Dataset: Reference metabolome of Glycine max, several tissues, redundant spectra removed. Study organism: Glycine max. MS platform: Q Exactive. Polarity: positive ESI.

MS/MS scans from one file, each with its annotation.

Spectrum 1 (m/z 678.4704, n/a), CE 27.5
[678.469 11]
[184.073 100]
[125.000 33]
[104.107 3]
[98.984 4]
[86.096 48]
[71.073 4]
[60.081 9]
Ion formula C35H69NO9P+; adduct and structure open. Confidence 0.98.
Peak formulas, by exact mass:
- 678.469: C35H69NO9P+ (precursor)
- 184.073: C5H15NO4P+
- 125.000: C2H6O4P+
- 98.984: H4O4P+
- 86.096: C5H12N+
- 60.081: C3H10N+

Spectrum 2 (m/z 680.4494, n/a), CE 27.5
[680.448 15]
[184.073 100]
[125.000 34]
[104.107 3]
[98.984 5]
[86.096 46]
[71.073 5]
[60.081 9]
Ion formula C34H67NO10P+; adduct and structure open. Confidence 0.99.
Peak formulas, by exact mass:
- 680.448: C34H67NO10P+ (precursor)
- 184.073: C5H15NO4P+
- 125.000: C2H6O4P+
- 98.984: H4O4P+
- 86.096: C5H12N+
- 60.081: C3H10N+

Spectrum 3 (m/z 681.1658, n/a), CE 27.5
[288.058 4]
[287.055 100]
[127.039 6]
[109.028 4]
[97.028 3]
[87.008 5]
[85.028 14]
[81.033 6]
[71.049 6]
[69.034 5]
Ion formula C30H33O18+; adduct and structure open. Confidence 1.00.
Peak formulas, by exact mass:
- 287.055: C15H11O6+
- 127.039: C6H7O3+
- 109.028: C6H5O2+
- 87.008: C3H3O3+
- 85.028: C4H5O2+
- 81.033: C5H5O+
- 71.049: C4H7O+
- 69.034: C4H5O+

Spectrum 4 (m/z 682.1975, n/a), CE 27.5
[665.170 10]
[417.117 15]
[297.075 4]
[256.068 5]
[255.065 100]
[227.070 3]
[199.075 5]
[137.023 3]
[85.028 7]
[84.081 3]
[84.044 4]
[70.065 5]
Ion C30H36NO17+, likely [M+NH4]+ of C30H32O17; structure open. Confidence 0.99.
Chance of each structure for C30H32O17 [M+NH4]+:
- O=C(O)CC(=O)OCC1OC(Oc2ccc3c(=O)c(-c4ccc(OC5OC(CO)C(O)C(O)C5O)cc4)coc3c2)C(O)C(O)C1O (in silico) (0.13)
- O=C(O)CC(=O)OCC1OC(Oc2ccc(-c3coc4cc(OC5OC(CO)C(O)C(O)C5O)ccc4c3=O)cc2)C(O)C(O)C1O (in silico) (0.07)
- not listed (0.80)
Peak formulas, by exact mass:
- 665.170: C30H33O17+ loss of NH3
- 417.117: C21H21O9+
- 255.065: C15H11O4+
- 199.075: C13H11O2+
- 85.028: C4H5O2+

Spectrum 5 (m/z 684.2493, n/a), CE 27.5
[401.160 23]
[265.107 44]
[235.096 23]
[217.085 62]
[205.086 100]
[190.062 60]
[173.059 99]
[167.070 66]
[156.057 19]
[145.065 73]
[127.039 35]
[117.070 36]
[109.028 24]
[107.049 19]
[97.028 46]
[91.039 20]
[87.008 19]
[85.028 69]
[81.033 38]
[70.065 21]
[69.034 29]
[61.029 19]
Ion formula C31H42NO16+; adduct and structure open. Confidence 1.00.
Peak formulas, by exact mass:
- 401.160: C22H25O7+
- 265.107: C14H17O5+
- 235.096: C13H15O4+
- 217.085: C13H13O3+
- 205.086: C12H13O3+
- 190.062: C11H10O3+•
- 173.059: C11H9O2+
- 167.070: C9H11O3+
- 156.057: C11H8O+•
- 145.065: C10H9O+
- 127.039: C6H7O3+
- 117.070: C9H9+
- 109.028: C6H5O2+
- 107.049: C7H7O+
- 97.028: C5H5O2+
- 91.039: C3H7O3+
- 87.008: C3H3O3+
- 85.028: C4H5O2+
- 81.033: C5H5O+
- 69.034: C4H5O+
- 61.029: C2H5O2+

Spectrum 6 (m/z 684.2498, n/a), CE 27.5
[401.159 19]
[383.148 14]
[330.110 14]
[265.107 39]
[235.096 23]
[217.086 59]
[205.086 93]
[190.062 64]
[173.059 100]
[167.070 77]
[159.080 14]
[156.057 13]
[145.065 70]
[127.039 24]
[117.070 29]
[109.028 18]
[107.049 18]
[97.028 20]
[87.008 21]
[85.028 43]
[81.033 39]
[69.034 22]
Ion C31H42NO16+, likely [M+NH4]+ of C31H38O16; structure open. Confidence 0.99.
Chance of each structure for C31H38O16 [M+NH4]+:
- COc1cc(C2OCC3C(c4cc(OC)c(OC5OC(COC(=O)CC(=O)O)C(O)C(O)C5O)c(OC)c4)OCC23)cc(OC)c1O (in silico) (0.21)
- not listed (0.79)
Peak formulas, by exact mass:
- 401.159: C22H25O7+
- 383.148: C22H23O6+
- 330.110: C18H18O6+•
- 265.107: C14H17O5+
- 235.096: C13H15O4+
- 217.086: C13H13O3+
- 205.086: C12H13O3+
- 190.062: C11H10O3+•
- 173.059: C11H9O2+
- 167.070: C9H11O3+
- 159.080: C11H11O+
- 156.057: C11H8O+•
- 145.065: C10H9O+
- 127.039: C6H7O3+
- 117.070: C9H9+
- 109.028: C6H5O2+
- 107.049: C7H7O+
- 97.028: C5H5O2+
- 87.008: C3H3O3+
- 85.028: C4H5O2+
- 81.033: C5H5O+
- 69.034: C4H5O+

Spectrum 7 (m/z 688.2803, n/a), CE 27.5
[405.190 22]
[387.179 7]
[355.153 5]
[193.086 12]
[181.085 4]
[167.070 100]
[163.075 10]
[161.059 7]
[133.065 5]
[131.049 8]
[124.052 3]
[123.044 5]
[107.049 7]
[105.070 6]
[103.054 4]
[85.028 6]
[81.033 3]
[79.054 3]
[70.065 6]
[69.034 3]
Ion C31H46NO16+, likely [M+NH4]+ of C31H42O16; structure open. Confidence 0.98.
Peak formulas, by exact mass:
- 405.190: C22H29O7+
- 387.179: C22H27O6+
- 355.153: C21H23O5+
- 193.086: C11H13O3+
- 167.070: C9H11O3+
- 163.075: C10H11O2+
- 161.059: C10H9O2+
- 133.065: C9H9O+
- 131.049: C9H7O+
- 123.044: C7H7O2+
- 107.049: C7H7O+
- 105.070: C8H9+
- 85.028: C4H5O2+

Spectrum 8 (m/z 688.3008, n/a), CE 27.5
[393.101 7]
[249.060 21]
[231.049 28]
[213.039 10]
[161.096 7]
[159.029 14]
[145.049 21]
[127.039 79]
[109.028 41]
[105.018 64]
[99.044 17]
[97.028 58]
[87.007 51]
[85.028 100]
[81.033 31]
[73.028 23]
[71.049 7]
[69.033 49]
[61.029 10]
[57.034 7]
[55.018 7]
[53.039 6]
Ion C28H50NO18+, likely [M+NH4]+ of C28H46O18; structure open. Confidence 0.95.
Peak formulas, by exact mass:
- 393.101: C15H21O12+
- 249.060: C9H13O8+
- 231.049: C9H11O7+
- 213.039: C9H9O6+
- 161.096: C11H13O+
- 159.029: C6H7O5+
- 145.049: C6H9O4+
- 127.039: C6H7O3+
- 109.028: C6H5O2+
- 105.018: C3H5O4+
- 99.044: C5H7O2+
- 97.028: C5H5O2+
- 87.007: C3H3O3+
- 85.028: C4H5O2+
- 81.033: C5H5O+
- 73.028: C3H5O2+
- 71.049: C4H7O+
- 69.033: C4H5O+
- 61.029: C2H5O2+
- 57.034: C3H5O+
- 55.018: C3H3O+
- 53.039: C4H5+

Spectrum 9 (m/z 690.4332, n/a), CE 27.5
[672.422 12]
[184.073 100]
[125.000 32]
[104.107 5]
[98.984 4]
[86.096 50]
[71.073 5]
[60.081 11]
Best formula C35H64NO10P as [M+H]+; not identified further.
Peak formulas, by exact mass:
- 672.422: C35H63NO9P+ loss of H2O
- 184.073: C5H15NO4P+
- 125.000: C2H6O4P+
- 104.107: C5H14NO+
- 86.096: C5H12N+
- 60.081: C3H10N+

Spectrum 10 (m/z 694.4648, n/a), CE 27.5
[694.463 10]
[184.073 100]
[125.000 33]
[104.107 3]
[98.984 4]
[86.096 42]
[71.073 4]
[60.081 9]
[M]+ of PC 27:1;O2, C35H69NO10P. Confidence 0.94.
Peak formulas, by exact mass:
- 694.463: C35H69NO10P+ (precursor)
- 184.073: C5H15NO4P+
- 125.000: C2H6O4P+
- 86.096: C5H12N+
- 60.081: C3H10N+

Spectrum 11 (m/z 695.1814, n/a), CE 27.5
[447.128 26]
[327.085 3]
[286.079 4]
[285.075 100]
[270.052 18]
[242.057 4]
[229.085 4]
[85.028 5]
Ion C31H35O18+, likely [M+H]+ of C31H34O18; structure open. Confidence 0.88.
Peak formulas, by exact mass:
- 447.128: C22H23O10+
- 285.075: C16H13O5+
- 270.052: C15H10O5+•
- 85.028: C4H5O2+

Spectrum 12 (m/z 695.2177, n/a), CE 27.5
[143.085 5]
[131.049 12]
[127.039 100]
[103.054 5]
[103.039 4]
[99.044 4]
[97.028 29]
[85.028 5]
Ion formula C32H39O17+; adduct and structure open. Confidence 0.94.
Peak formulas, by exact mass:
- 143.085: C11H11+
- 131.049: C9H7O+
- 127.039: C6H7O3+
- 103.054: C8H7+
- 103.039: C4H7O3+
- 99.044: C5H7O2+
- 97.028: C5H5O2+
- 85.028: C4H5O2+

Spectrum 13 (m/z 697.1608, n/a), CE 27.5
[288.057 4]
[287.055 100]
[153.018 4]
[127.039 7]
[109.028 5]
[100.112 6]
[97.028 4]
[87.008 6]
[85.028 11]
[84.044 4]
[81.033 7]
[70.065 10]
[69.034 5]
Ion formula C30H33O19+; adduct and structure open. Class: Flavonoids. Confidence 1.00.
Peak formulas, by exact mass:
- 287.055: C15H11O6+
- 153.018: C7H5O4+
- 127.039: C6H7O3+
- 109.028: C6H5O2+
- 97.028: C5H5O2+
- 87.008: C3H3O3+
- 85.028: C4H5O2+
- 81.033: C5H5O+
- 69.034: C4H5O+

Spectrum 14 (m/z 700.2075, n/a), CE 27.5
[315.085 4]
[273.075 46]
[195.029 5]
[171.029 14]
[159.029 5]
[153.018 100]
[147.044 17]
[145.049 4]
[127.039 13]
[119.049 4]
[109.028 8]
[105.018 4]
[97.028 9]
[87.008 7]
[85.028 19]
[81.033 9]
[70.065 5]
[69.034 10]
Ion C30H38NO18+, likely [M+NH4]+ of C30H34O18; structure open. Class: Flavonoids. Confidence 0.99.
Chance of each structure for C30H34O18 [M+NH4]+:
- O=C(O)CC(=O)OCC1OC(Oc2cc(O)c3c(c2)OC(c2ccc(O)cc2)CC3=O)C(OC2OC(CO)C(O)C(O)C2O)C(O)C1O (in silico) (0.13)
- O=C(O)CC(=O)OCC1OC(Oc2cc(O)cc3c2C(=O)CC(c2ccc(O)cc2)O3)C(OC2OC(CO)C(O)C(O)C2O)C(O)C1O (in silico) (0.05)
- not listed (0.82)
Peak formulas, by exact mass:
- 273.075: C15H13O5+
- 195.029: C9H7O5+
- 171.029: C7H7O5+
- 159.029: C6H7O5+
- 153.018: C7H5O4+
- 147.044: C9H7O2+
- 145.049: C6H9O4+
- 127.039: C6H7O3+
- 109.028: C6H5O2+
- 105.018: C3H5O4+
- 97.028: C5H5O2+
- 87.008: C3H3O3+
- 85.028: C4H5O2+
- 81.033: C5H5O+
- 69.034: C4H5O+

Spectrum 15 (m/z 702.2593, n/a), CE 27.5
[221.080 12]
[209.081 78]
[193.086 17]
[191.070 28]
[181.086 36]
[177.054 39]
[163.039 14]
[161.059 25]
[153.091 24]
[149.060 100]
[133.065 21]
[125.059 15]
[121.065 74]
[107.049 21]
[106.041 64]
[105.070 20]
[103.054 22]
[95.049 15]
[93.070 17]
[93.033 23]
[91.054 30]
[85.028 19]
Ion C31H44NO17+, likely [M+NH4]+ of C31H40O17; structure open. Confidence 0.99.
Peak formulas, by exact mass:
- 221.080: C12H13O4+
- 209.081: C11H13O4+
- 193.086: C11H13O3+
- 191.070: C11H11O3+
- 181.086: C10H13O3+
- 177.054: C10H9O3+
- 163.039: C9H7O3+
- 161.059: C10H9O2+
- 153.091: C9H13O2+
- 149.060: C9H9O2+
- 133.065: C9H9O+
- 125.059: C7H9O2+
- 121.065: C8H9O+
- 107.049: C7H7O+
- 106.041: C7H6O+•
- 105.070: C8H9+
- 103.054: C8H7+
- 95.049: C6H7O+
- 93.070: C7H9+
- 93.033: C6H5O+
- 91.054: C7H7+
- 85.028: C4H5O2+

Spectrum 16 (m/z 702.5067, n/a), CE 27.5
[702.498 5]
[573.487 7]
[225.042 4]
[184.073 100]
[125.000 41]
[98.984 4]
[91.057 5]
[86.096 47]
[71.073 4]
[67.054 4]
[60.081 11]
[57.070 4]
Level 3: PC 30:2 | C38H72NO8P | [M+H]+.
Peak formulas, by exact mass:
- 702.498: C38H73NO8P+ (precursor)
- 573.487: C37H65O4+
- 184.073: C5H15NO4P+
- 125.000: C2H6O4P+
- 98.984: H4O4P+
- 86.096: C5H12N+
- 67.054: C5H7+
- 60.081: C3H10N+
- 57.070: C4H9+

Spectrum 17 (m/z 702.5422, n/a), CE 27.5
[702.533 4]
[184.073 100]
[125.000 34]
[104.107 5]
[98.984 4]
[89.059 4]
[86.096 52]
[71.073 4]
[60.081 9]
Ion formula C39H77NO7P+; adduct and structure open. Class: Glycerophospholipids. Confidence 0.99.
Peak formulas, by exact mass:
- 184.073: C5H15NO4P+
- 125.000: C2H6O4P+
- 104.107: C5H14NO+
- 98.984: H4O4P+
- 86.096: C5H12N+
- 60.081: C3H10N+

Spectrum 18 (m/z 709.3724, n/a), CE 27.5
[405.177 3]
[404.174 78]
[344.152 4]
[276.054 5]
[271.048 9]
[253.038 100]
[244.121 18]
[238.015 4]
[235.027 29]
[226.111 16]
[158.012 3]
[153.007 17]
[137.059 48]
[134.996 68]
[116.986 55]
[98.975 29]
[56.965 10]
Unknown.

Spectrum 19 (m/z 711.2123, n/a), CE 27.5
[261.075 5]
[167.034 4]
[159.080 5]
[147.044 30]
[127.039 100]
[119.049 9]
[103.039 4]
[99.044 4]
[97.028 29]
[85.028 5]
Ion formula C32H39O18+; adduct and structure open. Confidence 0.92.
Peak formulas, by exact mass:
- 261.075: C14H13O5+
- 159.080: C11H11O+
- 147.044: C9H7O2+
- 127.039: C6H7O3+
- 119.049: C8H7O+
- 103.039: C4H7O3+
- 97.028: C5H5O2+
- 85.028: C4H5O2+

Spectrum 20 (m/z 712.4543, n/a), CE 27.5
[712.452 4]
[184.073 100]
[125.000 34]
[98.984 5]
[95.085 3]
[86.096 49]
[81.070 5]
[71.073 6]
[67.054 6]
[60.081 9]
Ion formula C38H67NO9P+; adduct and structure open. Confidence 0.96.
Peak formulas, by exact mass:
- 712.452: C38H67NO9P+ (precursor)
- 184.073: C5H15NO4P+
- 125.000: C2H6O4P+
- 98.984: H4O4P+
- 86.096: C5H12N+
- 81.070: C6H9+
- 67.054: C5H7+
- 60.081: C3H10N+

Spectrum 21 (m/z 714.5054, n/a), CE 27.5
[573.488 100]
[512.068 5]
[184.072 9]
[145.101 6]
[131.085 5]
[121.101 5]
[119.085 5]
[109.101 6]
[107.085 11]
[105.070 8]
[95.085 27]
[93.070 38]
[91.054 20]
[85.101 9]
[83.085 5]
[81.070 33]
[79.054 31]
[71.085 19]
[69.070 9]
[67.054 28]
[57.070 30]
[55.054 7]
Ion formula C39H73NO8P+; adduct and structure open. Confidence 1.00.
Peak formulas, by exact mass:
- 573.488: C37H65O4+
- 145.101: C11H13+
- 131.085: C10H11+
- 121.101: C9H13+
- 119.085: C9H11+
- 109.101: C8H13+
- 107.085: C8H11+
- 105.070: C8H9+
- 95.085: C7H11+
- 93.070: C7H9+
- 91.054: C7H7+
- 85.101: C6H13+
- 83.085: C6H11+
- 81.070: C6H9+
- 79.054: C6H7+
- 71.085: C5H11+
- 69.070: C5H9+
- 67.054: C5H7+
- 57.070: C4H9+
- 55.054: C4H7+

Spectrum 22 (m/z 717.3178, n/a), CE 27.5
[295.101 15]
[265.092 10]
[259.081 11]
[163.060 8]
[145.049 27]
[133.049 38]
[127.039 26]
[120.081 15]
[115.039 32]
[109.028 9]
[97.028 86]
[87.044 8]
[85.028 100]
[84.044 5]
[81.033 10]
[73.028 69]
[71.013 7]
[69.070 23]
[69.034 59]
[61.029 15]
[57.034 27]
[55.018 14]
Ion C30H53O19+; neutral C30H52O19, RDBE 5; structure open.
Peak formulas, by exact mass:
- 295.101: C11H19O9+
- 265.092: C10H17O8+
- 259.081: C11H15O7+
- 163.060: C6H11O5+
- 145.049: C6H9O4+
- 133.049: C5H9O4+
- 127.039: C6H7O3+
- 115.039: C5H7O3+
- 109.028: C6H5O2+
- 97.028: C5H5O2+
- 87.044: C4H7O2+
- 85.028: C4H5O2+
- 81.033: C5H5O+
- 73.028: C3H5O2+
- 71.013: C3H3O2+
- 69.070: C5H9+
- 69.034: C4H5O+
- 61.029: C2H5O2+
- 57.034: C3H5O+
- 55.018: C3H3O+

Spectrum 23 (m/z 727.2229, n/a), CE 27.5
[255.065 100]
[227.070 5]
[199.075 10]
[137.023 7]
Unassigned.

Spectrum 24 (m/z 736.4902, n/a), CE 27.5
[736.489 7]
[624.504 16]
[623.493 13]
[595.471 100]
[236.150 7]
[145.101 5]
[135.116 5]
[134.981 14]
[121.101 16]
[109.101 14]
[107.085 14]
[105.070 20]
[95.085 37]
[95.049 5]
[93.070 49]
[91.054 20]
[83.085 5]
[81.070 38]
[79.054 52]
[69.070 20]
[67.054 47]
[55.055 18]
[M+H]+ of PE 36:6, C41H70NO8P (rule-based lipid annotation).
Peak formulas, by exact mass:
- 736.489: C41H71NO8P+ (precursor)
- 595.471: C39H63O4+
- 236.150: C10H22NO5+
- 145.101: C11H13+
- 135.116: C10H15+
- 121.101: C9H13+
- 109.101: C8H13+
- 107.085: C8H11+
- 105.070: C8H9+
- 95.085: C7H11+
- 95.049: C6H7O+
- 93.070: C7H9+
- 91.054: C7H7+
- 83.085: C6H11+
- 81.070: C6H9+
- 79.054: C6H7+
- 69.070: C5H9+
- 67.054: C5H7+
- 55.055: C4H7+

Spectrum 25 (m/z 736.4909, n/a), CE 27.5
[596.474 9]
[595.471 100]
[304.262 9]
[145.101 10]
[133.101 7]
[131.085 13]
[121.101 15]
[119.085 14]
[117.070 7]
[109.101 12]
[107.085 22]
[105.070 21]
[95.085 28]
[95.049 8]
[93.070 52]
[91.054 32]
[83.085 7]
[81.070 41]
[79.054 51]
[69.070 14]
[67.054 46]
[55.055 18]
PE 36:6, C41H70NO8P, [M+H]+; phosphatidylethanolamine by its class-specific fragments.
Peak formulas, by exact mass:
- 595.471: C39H63O4+
- 304.262: C20H34NO+
- 145.101: C11H13+
- 133.101: C10H13+
- 131.085: C10H11+
- 121.101: C9H13+
- 119.085: C9H11+
- 117.070: C9H9+
- 109.101: C8H13+
- 107.085: C8H11+
- 105.070: C8H9+
- 95.085: C7H11+
- 95.049: C6H7O+
- 93.070: C7H9+
- 91.054: C7H7+
- 83.085: C6H11+
- 81.070: C6H9+
- 79.054: C6H7+
- 69.070: C5H9+
- 67.054: C5H7+
- 55.055: C4H7+
